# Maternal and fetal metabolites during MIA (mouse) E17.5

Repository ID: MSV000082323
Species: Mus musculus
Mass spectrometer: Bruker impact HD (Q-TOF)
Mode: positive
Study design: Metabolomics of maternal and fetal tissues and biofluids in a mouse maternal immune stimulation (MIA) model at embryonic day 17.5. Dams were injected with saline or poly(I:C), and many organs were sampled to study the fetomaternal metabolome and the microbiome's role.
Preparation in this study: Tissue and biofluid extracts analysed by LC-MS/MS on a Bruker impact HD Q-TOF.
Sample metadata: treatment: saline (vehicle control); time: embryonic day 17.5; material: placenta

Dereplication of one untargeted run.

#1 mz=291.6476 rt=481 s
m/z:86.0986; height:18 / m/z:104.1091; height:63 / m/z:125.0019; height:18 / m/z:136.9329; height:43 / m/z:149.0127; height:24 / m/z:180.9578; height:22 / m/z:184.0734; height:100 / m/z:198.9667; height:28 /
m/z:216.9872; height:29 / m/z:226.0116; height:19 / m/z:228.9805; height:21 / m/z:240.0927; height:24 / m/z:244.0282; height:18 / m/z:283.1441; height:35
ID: Unassigned.

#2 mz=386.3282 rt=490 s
m/z:85.0283; height:23; assignment:C4H5O2+ / m/z:87.0333; height:3 / m/z:119.0146; height:3 / m/z:144.1022; height:3; assignment:C7H14NO2+ / m/z:240.2435; height:3 / m/z:297.9059; height:3 / m/z:313.2051; height:4 / m/z:319.8698; height:3 /
m/z:327.1910; height:3 / m/z:327.2551; height:8; assignment:C19H35O4+ loss of C3H9N / m/z:349.2331; height:3 / m/z:349.8315; height:3 / m/z:384.2746; height:3 / m/z:386.3271; height:100; assignment:C22H44NO4+ precursor
ID: acylcarnitine; CAR 15:0; C22H43NO4; [M+H]+.

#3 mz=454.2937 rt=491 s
m/z:216.0620; height:6 / m/z:282.2792; height:8; assignment:C18H36NO+ / m/z:313.2748; height:94; assignment:C19H37O3+ / m/z:314.2771; height:13 / m/z:393.2421; height:8; assignment:C19H38O6P+ loss of C2H7NO / m/z:436.2838; height:34; assignment:C21H43NO6P+ loss of H2O / m/z:437.2897; height:7 / m/z:454.2939; height:100; assignment:C21H45NO7P+ precursor
ID: Fragments are those of a lysophosphatidylethanolamine. Mass fits LPE 16:0, C21H44NO7P, as [M+H]+. The spectrum gives chain length, not branching or attachment site.

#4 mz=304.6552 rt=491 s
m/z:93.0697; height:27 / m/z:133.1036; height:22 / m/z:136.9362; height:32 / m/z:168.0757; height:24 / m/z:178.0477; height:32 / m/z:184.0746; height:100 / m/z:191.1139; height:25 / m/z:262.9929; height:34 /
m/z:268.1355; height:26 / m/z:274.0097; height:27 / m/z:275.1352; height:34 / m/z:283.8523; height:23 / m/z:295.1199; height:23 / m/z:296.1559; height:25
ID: No confident match or formula.

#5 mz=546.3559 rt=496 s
m/z:86.0974; height:2 / m/z:104.1073; height:23; assignment:C5H14NO+ / m/z:125.0004; height:8; assignment:C2H6O4P+ / m/z:184.0741; height:73; assignment:C5H15NO4P+ / m/z:185.0772; height:6 / m/z:363.2909; height:3 / m/z:528.3429; height:4 / m/z:546.3558; height:100; assignment:C28H53NO7P+ precursor
ID: lysophosphatidylcholine; LPC 20:3; C28H52NO7P; [M+H]+.

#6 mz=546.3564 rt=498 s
m/z:86.0967; height:3 / m/z:104.1079; height:18; assignment:C5H14NO+ / m/z:125.0016; height:7 / m/z:146.9845; height:3 / m/z:184.0740; height:74; assignment:C5H15NO4P+ / m/z:185.0770; height:6 / m/z:258.1096; height:3 / m/z:528.3458; height:4; assignment:C28H51NO6P+ loss of H2O /
m/z:544.3400; height:8 / m/z:546.3568; height:100; assignment:C28H53NO7P+ precursor
ID: Ion C28H53NO7P+, likely [M+H]+ of C28H52NO7P; structure open. Class: Glycerophospholipids.

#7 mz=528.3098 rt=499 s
m/z:121.1006; height:3; assignment:C9H13+ / m/z:171.1201; height:3 / m/z:184.0729; height:7; assignment:C9H12O4+• / m/z:216.0635; height:4; assignment:C5H15NO6P+ / m/z:313.2538; height:4; assignment:C22H33O+ / m/z:340.2957; height:5 / m/z:387.2476; height:4 / m/z:387.2925; height:32; assignment:C25H39O3+ /
m/z:388.2928; height:8 / m/z:389.2990; height:6 / m/z:467.2598; height:3 / m/z:510.2996; height:22; assignment:C27H45NO6P+ loss of H2O / m/z:525.3138; height:5 / m/z:528.3094; height:100; assignment:C27H47NO7P+ precursor
ID: Composition C27H47NO7P+; not identified further. Class: Glycerophospholipids.

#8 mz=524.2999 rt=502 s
m/z:88.0398; height:15; assignment:C3H6NO2+ / m/z:106.0506; height:27; assignment:C3H8NO3+ / m/z:135.1158; height:5 / m/z:155.0101; height:12; assignment:C3H8O5P+ / m/z:173.0235; height:8 / m/z:184.0741; height:56; assignment:C5H15NO4P+ / m/z:339.2910; height:100; assignment:C21H39O3+ / m/z:340.2928; height:22 /
m/z:352.2880; height:10 / m/z:419.2575; height:24; assignment:C21H40O6P+ / m/z:506.2888; height:17; assignment:C24H45NO8P+ loss of H2O / m/z:507.2901; height:5 / m/z:522.3587; height:25 / m/z:524.2984; height:50; assignment:C24H47NO9P+ precursor
ID: Ion C24H47NO9P+, likely [M+H]+ of C24H46NO9P; structure open.

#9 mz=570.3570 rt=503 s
m/z:86.0963; height:3 / m/z:104.1069; height:22; assignment:C5H14NO+ / m/z:125.0015; height:4 / m/z:184.0744; height:85; assignment:C5H15NO4P+ / m/z:242.2865; height:5 / m/z:389.3098; height:5 / m/z:552.3477; height:5; assignment:C30H51NO6P+ loss of H2O / m/z:568.3300; height:3 /
m/z:570.3584; height:100; assignment:C30H53NO7P+ precursor
ID: LPC 22:5, C30H52NO7P, [M+H]+; lysophosphatidylcholine by its class-specific fragments. The chain is known only by its carbons and double bonds.

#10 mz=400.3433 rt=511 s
m/z:83.0842; height:1 / m/z:85.0293; height:22; assignment:C4H5O2+ / m/z:85.1014; height:1 / m/z:109.1028; height:1 / m/z:129.0793; height:1 / m/z:144.1020; height:4; assignment:C7H14NO2+ / m/z:199.0784; height:1 / m/z:257.2472; height:1 /
m/z:299.1580; height:2 / m/z:337.2008; height:1 / m/z:339.2227; height:1 / m/z:341.2699; height:7; assignment:C20H37O4+ loss of C3H9N / m/z:398.3275; height:1 / m/z:400.3429; height:100; assignment:C23H46NO4+ precursor
ID: Lipid: CAR 16:0 (C23H45NO4, [M+H]+). Branching and the place of the chain on the backbone are not determined.

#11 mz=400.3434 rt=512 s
m/z:85.0292; height:18; assignment:C4H5O2+ / m/z:86.0329; height:1 / m/z:144.1018; height:2; assignment:C7H14NO2+ / m/z:239.2374; height:1; assignment:C16H31O+ / m/z:341.2704; height:5; assignment:C20H37O4+ loss of C3H9N / m/z:342.2719; height:1 / m/z:400.3434; height:100; assignment:C23H46NO4+ precursor
ID: Lipid: CAR 16:0 (C23H45NO4, [M+H]+).

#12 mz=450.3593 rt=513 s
m/z:81.0687; height:2 / m/z:85.0299; height:11 / m/z:95.0870; height:2 / m/z:109.1026; height:2 / m/z:123.1228; height:2 / m/z:135.1190; height:2 / m/z:144.1019; height:4; assignment:C7H14NO2+ / m/z:256.2146; height:2 /
m/z:287.1041; height:1 / m/z:352.2056; height:1 / m/z:359.1912; height:2 / m/z:391.2852; height:3; assignment:C24H39O4+ loss of C3H9N / m/z:392.3148; height:2 / m/z:450.3589; height:100; assignment:C27H48NO4+ precursor
ID: Fragments are those of a acylcarnitine. Mass fits CAR 20:3, C27H47NO4, as [M+H]+.

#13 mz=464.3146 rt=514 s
m/z:142.0264; height:4; assignment:C2H9NO4P+ / m/z:155.0110; height:2; assignment:C3H8O5P+ / m/z:173.0239; height:3 / m/z:198.0605; height:1 / m/z:292.3005; height:42; assignment:C20H38N+ / m/z:293.3042; height:13 / m/z:310.3116; height:10; assignment:C20H40NO+ / m/z:311.3178; height:2 /
m/z:327.2907; height:3; assignment:C20H39O3+ / m/z:390.2822; height:4 / m/z:446.3023; height:4; assignment:C23H45NO5P+ loss of H2O / m/z:447.3097; height:2 / m/z:462.3567; height:2 / m/z:464.3157; height:100; assignment:C23H47NO6P+ precursor
ID: Ion C23H47NO6P+, likely [M+H]+ of C23H46NO6P; structure open. Class: Glycerophospholipids.
Ranked candidates for C23H46NO6P [M+H]+: CCCCCC=CCC=CCCCCCCCCNCCOP(=O)(O)OCC(O)CO (in silico) 0.14; none of these 0.86

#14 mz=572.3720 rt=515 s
m/z:104.1083; height:20; assignment:C5H14NO+ / m/z:125.0000; height:4; assignment:C2H6O4P+ / m/z:184.0747; height:67; assignment:C5H15NO4P+ / m/z:185.0779; height:4 / m/z:258.1094; height:2 / m/z:554.3600; height:4; assignment:C30H53NO6P+ loss of H2O / m/z:572.3716; height:100; assignment:C30H55NO7P+ precursor
ID: LPC 22:4, C30H54NO7P, [M+H]+; lysophosphatidylcholine by its class-specific fragments.

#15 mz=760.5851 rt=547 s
m/z:184.0739; height:100; assignment:C5H15NO4P+ / m/z:185.0764; height:5 / m/z:758.5724; height:14 / m/z:760.5827; height:20; assignment:C42H83NO8P+ precursor
ID: Fragments are those of a phosphatidylcholine. Mass fits PC 34:1, C42H82NO8P, as [M+H]+.

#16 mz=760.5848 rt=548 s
m/z:125.0009; height:4 / m/z:184.0744; height:100; assignment:C5H15NO4P+ / m/z:185.0773; height:5 / m/z:758.5742; height:18 / m/z:760.5834; height:23; assignment:C42H83NO8P+ precursor
ID: Fragments are those of a phosphatidylcholine. Mass fits PC 34:1, C42H82NO8P, as [M+H]+.

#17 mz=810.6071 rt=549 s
m/z:184.0744; height:100; assignment:C5H15NO4P+ / m/z:185.0778; height:5 / m/z:808.5836; height:3 / m/z:810.6067; height:31; assignment:C46H85NO8P+ precursor
ID: Ion C46H85NO8P+, likely [M+H]+ of C46H84NO8P; structure open.

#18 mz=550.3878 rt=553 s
m/z:104.1070; height:11; assignment:C5H14NO+ / m/z:124.0389; height:4; assignment:C6H6NO2+ / m/z:125.0080; height:4 / m/z:149.0173; height:4 / m/z:184.0735; height:46; assignment:C5H15NO4P+ / m/z:185.0734; height:6 / m/z:311.6871; height:4 / m/z:349.1923; height:4 /
m/z:367.3351; height:10 / m/z:453.6744; height:4 / m/z:522.2943; height:5 / m/z:532.3920; height:4 / m/z:548.3084; height:4 / m/z:550.3860; height:100; assignment:C28H57NO7P+ precursor
ID: Fragments are those of a lysophosphatidylcholine. Mass fits LPC 20:1, C28H56NO7P, as [M+H]+. The chain is known only by its carbons and double bonds.

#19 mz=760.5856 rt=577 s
m/z:125.0006; height:4 / m/z:184.0741; height:100; assignment:C5H15NO4P+ / m/z:185.0774; height:6 / m/z:758.5681; height:14 / m/z:760.5863; height:23; assignment:C42H83NO8P+ precursor
ID: Level 3: PC 34:1 | C42H82NO8P | [M+H]+. Sum composition; the individual chains are not resolved.

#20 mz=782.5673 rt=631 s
m/z:86.0981; height:6 / m/z:125.0016; height:5 / m/z:146.9828; height:14; assignment:C2H5NaO4P+ / m/z:184.0745; height:100 / m/z:597.4960; height:3 / m/z:599.5018; height:10; assignment:C37H68NaO4+ / m/z:600.5120; height:4 / m/z:721.4738; height:4 /
m/z:723.4936; height:10; assignment:C39H73NaO8P+ loss of C3H9N / m/z:724.4995; height:4 / m/z:780.5525; height:14 / m/z:782.5706; height:37; assignment:C42H82NNaO8P+ precursor
ID: Composition C42H82NNaO8P+; not identified further. Class: Glycerophospholipids.

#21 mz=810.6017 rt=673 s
m/z:125.0000; height:5; assignment:C2H6O4P+ / m/z:184.0741; height:100; assignment:C5H15NO4P+ / m/z:185.0763; height:6 / m/z:806.5733; height:5 / m/z:807.5759; height:10 / m/z:808.5849; height:10 / m/z:810.6030; height:20; assignment:C46H85NO8P+ precursor
ID: Lipid: PC 38:4 (C46H84NO8P, [M+H]+).

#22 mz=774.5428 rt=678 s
m/z:119.0857; height:6; assignment:C9H11+ / m/z:121.1008; height:7; assignment:C9H13+ / m/z:184.0745; height:100; assignment:C5H15NO4P+ / m/z:385.2749; height:54; assignment:C25H37O3+ / m/z:386.2794; height:16 / m/z:390.2747; height:14 / m/z:391.2783; height:7 / m/z:508.2847; height:5; assignment:C27H43NO6P+ /
m/z:633.5272; height:10; assignment:C43H69O3+ / m/z:634.5320; height:8 / m/z:770.5715; height:5 / m/z:771.6202; height:7 / m/z:772.6093; height:6 / m/z:774.5519; height:44; assignment:C45H77NO7P+ precursor
ID: Composition C45H77NO7P+; not identified further. Class: Glycerophospholipids.

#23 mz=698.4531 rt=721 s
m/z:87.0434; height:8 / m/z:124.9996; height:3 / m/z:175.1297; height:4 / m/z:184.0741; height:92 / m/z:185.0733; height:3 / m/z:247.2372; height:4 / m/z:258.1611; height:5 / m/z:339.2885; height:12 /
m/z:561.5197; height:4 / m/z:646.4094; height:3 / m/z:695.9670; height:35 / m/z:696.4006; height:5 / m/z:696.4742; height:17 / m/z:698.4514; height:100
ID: Unassigned.

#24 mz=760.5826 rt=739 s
m/z:101.0711; height:14 / m/z:125.0018; height:3 / m/z:184.0742; height:100; assignment:C5H15NO4P+ / m/z:185.0760; height:7 / m/z:621.4859; height:8; assignment:C34H70O7P+ / m/z:756.9999; height:5 / m/z:760.5861; height:26; assignment:C42H83NO8P+ precursor
ID: PC 34:1, C42H82NO8P, [M+H]+; phosphatidylcholine by its class-specific fragments. Only the total of carbons and double bonds is known.

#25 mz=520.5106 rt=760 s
m/z:184.0677; height:3 / m/z:252.2694; height:15; assignment:C17H34N+ / m/z:264.2701; height:100; assignment:C18H34N+ / m/z:265.2707; height:29 / m/z:266.2752; height:4 / m/z:280.2641; height:4 / m/z:282.2779; height:18 / m/z:502.5036; height:8 /
m/z:520.5111; height:56; assignment:C34H66NO2+ precursor
ID: Fragments are those of a ceramide. Mass fits Cer 18:1;O2/16:0, C34H67NO3, as [M+H-H2O]+.

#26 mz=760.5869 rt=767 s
m/z:184.0736; height:100; assignment:C5H15NO4P+ / m/z:185.0778; height:6 / m/z:623.5075; height:4 / m/z:757.0005; height:9 / m/z:757.5079; height:6 / m/z:757.5562; height:4 / m/z:758.5716; height:17 / m/z:760.5862; height:21; assignment:C42H83NO8P+ precursor
ID: Fragments are those of a phosphatidylcholine. Mass fits PC 34:1, C42H82NO8P, as [M+H]+. Sum composition; the individual chains are not resolved.
